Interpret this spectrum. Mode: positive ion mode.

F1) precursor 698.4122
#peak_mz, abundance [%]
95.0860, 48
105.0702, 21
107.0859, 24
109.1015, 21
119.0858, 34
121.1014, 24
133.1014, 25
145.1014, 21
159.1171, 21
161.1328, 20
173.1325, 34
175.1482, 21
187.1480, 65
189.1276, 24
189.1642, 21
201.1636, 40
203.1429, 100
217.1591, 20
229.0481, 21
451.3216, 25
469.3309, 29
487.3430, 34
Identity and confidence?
Ion C36H60NO12+, likely [M+NH4]+ of C36H56O12; structure open. Class: Prenol lipids. RT 260 s.
Peak formulas, by exact mass: 487.3430 C30H47O5+; 469.3309 C30H45O4+; 217.1591 C15H21O+; 203.1429 C14H19O+; 201.1636 C15H21+; 189.1642 C14H21+; 189.1276 C13H17O+; 187.1480 C14H19+; 175.1482 C13H19+; 173.1325 C13H17+; 161.1328 C12H17+; 159.1171 C12H15+; 145.1014 C11H13+; 133.1014 C10H13+; 121.1014 C9H13+; 119.0858 C9H11+; 109.1015 C8H13+; 107.0859 C8H11+; 105.0702 C8H9+; 95.0860 C7H11+

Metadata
Organism: Stachytarpheta cayennensis
Instrument: Q Exactive
Method: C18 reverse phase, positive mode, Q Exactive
Extract: methanol-water (4:1)
Material: plant
Latitude and longitude as deposited: 21.63 N, 158.04 W
Project: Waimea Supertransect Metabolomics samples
